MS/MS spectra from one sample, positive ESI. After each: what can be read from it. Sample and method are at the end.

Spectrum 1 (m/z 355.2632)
strong (>30%): 105.0705 [C8H9+] 355.2632 [C24H35O2+ precursor]
medium (5-30%): 81.0708 [C6H9+] 95.0863 [C7H11+] 101.0604 [C5H9O2+] 107.0861 [C8H11+] 109.1017 [C8H13+] 115.0758 [C6H11O2+] 135.1173 [C10H15+] 143.0706 147.1170 [C11H15+] 149.1327 [C11H17+] 161.1326 [C12H17+] 213.1638 [C16H21+] 215.1797 [C16H23+] 221.1536 [C14H21O2+] 247.1692 [C16H23O2+] 261.1849 [C17H25O2+ (loss of C7H10)]
weak (<5%): 91.0549 93.0707 119.0859 [C9H11+] 121.1016 [C9H13+] 133.1016 [C10H13+] 145.1012 [C11H13+] 159.1168 [C12H15+] 163.1484 175.1482 [C13H19+] 191.1072 [C12H15O2+] 195.1382 199.1482 201.1642 211.1481 [C16H19+] 245.1539 [C16H21O2+] 275.2004 [C18H27O2+ (loss of C6H8)] 339.2678
Annotation: Composition C24H35O2+; not identified further. (p = 1.00). Retention time: 12.1 min.

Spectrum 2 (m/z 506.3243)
strong (>30%): 72.0818 [C4H10N+]
medium (5-30%): 100.1128 [C6H14N+] 115.0758 [C6H11O2+] 130.1596 [C8H20N+] 200.1648 [C11H22NO2+] 337.2741 [C21H37O3+] 338.2774 367.3206 [C23H43O3+]
weak (<5%): 73.0658 73.0851 81.0707 90.0922 [C4H12NO+] 95.0863 101.0606 [C5H9O2+] 143.0706 170.0580 [C4H13NO4P+] 228.1597 [C12H22NO3+]
Annotation: C25H49NO7P+; most likely C25H48NO7P as [M+H]+. No structure assigned. (p = 0.91). Retention time: 12.1 min.
Chance of each structure for C25H48NO7P [M+H]+: CCCCCC=CCC=CCCCCCCCC(=O)OC(CO)COP(=O)(O)OCCN(C)C: 0.14 | CCCCCC=CCC=CCCCCCCCC(=O)OCC(O)COP(=O)(O)OCCN(C)C (in silico): 0.10 | something else: 0.76

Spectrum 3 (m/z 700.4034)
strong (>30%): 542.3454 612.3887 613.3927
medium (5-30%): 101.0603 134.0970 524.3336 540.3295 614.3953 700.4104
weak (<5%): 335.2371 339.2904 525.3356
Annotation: No confident match or formula. Retention time: 12.1 min.

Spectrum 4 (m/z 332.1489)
strong (>30%): 149.0599 [C9H9O2+ (*CCOC(=O)c1ccccc1)]
medium (5-30%): 73.0658 [C4H9O+] 101.0604 [C5H9O2+] 105.0705 [C8H9+] 115.0759 [C6H11O2+] 143.0705 150.0633
weak (<5%): 57.0710 95.0866 97.1020 [C7H13+] 101.0241 105.0343 [C7H5O+ benzoyl]
Annotation: C18H18O5, seen as [M+NH4]+; assigned to Diethylene glycol dibenzoate, O=C(OCCOCCOC(=O)c1ccccc1)c1ccccc1. (p = 0.90). Retention time: 12.2 min.
Chance of each structure for C18H18O5 [M+NH4]+: Diethylene glycol dibenzoate, O=C(OCCOCCOC(=O)c1ccccc1)c1ccccc1: 0.90 | something else: 0.10

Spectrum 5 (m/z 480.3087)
strong (>30%): 339.2899 [C21H39O3+]
medium (5-30%): 57.0709 [C4H9+] 69.0710 [C5H9+] 71.0866 [C5H11+] 73.0657 [C4H9O+] 81.0708 [C6H9+] 83.0863 [C6H11+] 85.1019 [C6H13+] 89.0606 [C4H9O2+] 95.0864 [C7H11+] 97.1020 [C7H13+] 100.1127 [C6H14N+] 101.0604 [C5H9O2+] 105.0706 [C8H9+] 109.1016 [C8H13+] 115.0758 [C6H11O2+] 121.1019 [C9H13+] 135.1175 [C10H15+] 143.0707 149.1325 [C11H17+] 189.0909 [C12H13O2+] 215.0682 [C6H16O6P+] 227.0838 [C11H16O3P+] 340.2937 357.2780 358.2821
weak (<5%): 57.0345 [C3H5O+] 59.0501 [C3H7O+] 67.0552 111.1173 [C8H15+] 341.2982 355.2632 [C17H40O5P+]
Annotation: Fragments are those of a lysophosphatidylethanolamine. Mass fits LPE 18:1, C23H46NO7P, as [M+H]+. Retention time: 12.2 min.

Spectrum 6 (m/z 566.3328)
strong (>30%): 353.2475 [C24H33O2+] 355.2632 [C24H35O2+] 371.2581 [C24H35O3+]
medium (5-30%): 86.0609 [C4H8NO+] 89.0606 [C4H9O2+] 105.0706 [C8H9+] 121.0652 [C8H9O+] 143.0707 245.1541 [C16H21O2+] 335.2369 337.2521 [C24H33O+] 354.2503 356.2668 372.2618
weak (<5%): 101.0603 115.0759 [C6H11O2+] 133.0870 145.1012 159.1167 [C12H15+] 209.1331 213.1637 227.1435 [C16H19O+] 247.1696 268.3005 271.1686 [C18H23O2+] 282.2784 310.3105 [C20H40NO+] 319.2425 336.2405 513.3227
Annotation: Composition C30H48NO9+; not identified further. (p = 0.91). Retention time: 12.2 min.

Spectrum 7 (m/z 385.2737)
strong (>30%): 385.2737 [C25H37O3+ precursor]
medium (5-30%): 73.0658 [C4H9O+] 90.0922 95.0864 [C7H11+] 100.1129 101.0606 [C5H9O2+] 105.0707 [C8H9+] 115.0758 [C6H11O2+] 117.0550 [C5H9O3+] 143.0707 199.1488 [C15H19+] 211.1482 [C16H19+] 226.1200 227.1438 [C16H19O+] 229.1586 [C16H21O+] 317.2270 [C24H29+ (loss of CH8O3)] 335.2372 [C24H31O+ (loss of CH6O2)] 336.2401 353.2476 [C24H33O2+ (loss of CH4O)] 367.2635 [C25H35O2+ (loss of H2O)] 368.2664
weak (<5%): 81.0708 [C6H9+] 88.0765 107.0861 [C8H11+] 109.1017 [C8H13+] 121.1017 [C9H13+] 135.1176 [C10H15+] 157.1016 [C12H13+] 159.1172 [C12H15+] 197.1339 [C15H17+] 243.1741 [C17H23O+] 253.1589 [C18H21O+] 259.1688 [C17H23O2+] 283.2062 [C20H27O+] 354.2515 369.2406
Annotation: Composition C25H37O3+; not identified further. (p = 1.00). Retention time: 12.2 min.

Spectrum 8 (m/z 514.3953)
strong (>30%): 89.0606 [C4H9O2+] 133.0865 [C6H13O3+]
medium (5-30%): 57.0711 [C4H9+] 69.0708 [C5H9+] 71.0866 [C5H11+] 73.0658 [C4H9O+] 85.1020 [C6H13+] 100.1127 101.0604 [C5H9O2+] 105.0706 [C8H9+] 115.0756 [C6H11O2+] 143.0701 177.1123 [C8H17O4+] 335.2375
weak (<5%): 355.2617
Annotation: C25H56NO9+; most likely C25H52O9 as [M+NH4]+. No structure assigned. (p = 0.92). Retention time: 12.2 min.
Chance of each structure for C25H52O9 [M+NH4]+: CCCCCCCCCOCCOCCOCCOCCOCCOCCOCCOCCO: 0.46 | CC(C)CCCCCCOCCOCCOCCOCCOCCOCCOCCOCCO (in silico): 0.03 | something else: 0.51

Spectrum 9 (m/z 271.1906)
strong (>30%): 57.0710 [C4H9+] 101.0241 [C4H5O3+]
medium (5-30%): 73.0658 [C4H9O+] 107.0497 [C7H7O+] 127.0759 [C7H11O2+] 173.0811 [C8H13O4+ (loss of C7H14)] 271.1903 [C15H27O4+ precursor]
weak (<5%): 101.0604 102.0275 119.0344 [C4H7O4+] 269.3031
Annotation: Composition C15H27O4+; not identified further. (p = 0.98). Retention time: 12.4 min.

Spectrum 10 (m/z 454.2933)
strong (>30%): 313.2738 [C19H37O3+]
medium (5-30%): 57.0710 [C4H9+] 62.0611 [C2H8NO+] 71.0865 [C5H11+] 73.0659 [C4H9O+] 83.0862 [C6H11+] 85.1019 [C6H13+] 95.0863 [C7H11+] 100.1128 [C6H14N+] 101.0604 [C5H9O2+] 105.0705 [C8H9+] 109.1018 [C8H13+] 115.0756 [C6H11O2+] 143.0707 155.0103 [C3H8O5P+] 205.1953 [C15H25+] 282.2798 [C18H36NO+] 314.2772
weak (<5%): 69.0708 [C5H9+] 81.0707 [C6H9+] 89.0605 [C4H9O2+] 97.1017 121.0654 129.0555 149.1329 171.1016 [C9H15O3+] 175.1228 227.0842 324.3269
Annotation: [M+H]+ of LPE 16:0, C21H44NO7P (rule-based lipid annotation). The spectrum gives chain length, not branching or attachment site. Retention time: 12.4 min.

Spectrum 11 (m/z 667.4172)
strong (>30%): 143.0708 218.1028 [C9H16NO5+] 319.2419 [C24H31+] 337.2528 [C24H33O+] 338.2562 554.3489 [C33H48NO6+]
medium (5-30%): 73.0661 [C4H9O+] 87.0450 [C4H7O2+] 89.0607 90.0924 [C4H12NO+] 95.0866 [C7H11+] 100.1130 [C6H14N+] 101.0607 [C5H9O2+] 105.0704 [C8H9+] 115.0758 [C6H11O2+] 134.0971 [C9H12N+] 209.1342 [C16H17+] 213.1644 [C16H21+] 227.1434 [C16H19O+] 227.1798 [C17H23+] 320.2466 335.2378 [C24H31O+] 353.2485 [C24H33O2+] 394.2733 412.2866 [C26H38NO3+] 418.1635 555.3493
weak (<5%): 81.0712 159.1176 173.0969 211.1487 267.1357 [C13H19N2O4+] 336.2390 414.3002 420.1794 508.2281
Annotation: C35H59N2O10+; most likely C35H55NO10 as [M+NH4]+. No structure assigned. Likely class: Steroids and steroid derivatives. (p = 0.94). Retention time: 12.4 min.

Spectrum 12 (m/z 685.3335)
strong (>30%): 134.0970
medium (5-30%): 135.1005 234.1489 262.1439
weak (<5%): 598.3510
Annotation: No confident match or formula. Retention time: 12.4 min.

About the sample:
Sample origin: Fusarium fujikuroi
Acquired on: Q Exactive
Material: culture extract
Medium: high-nitrogen ICI medium (60 mM NH4NO3)
Treatment: conditioned medium of R. solanacearum ΔrmyA mutant (no ralsolamycin)
Title: Fusarium
Tags: Co-Culture 10% ICI 100% ICI
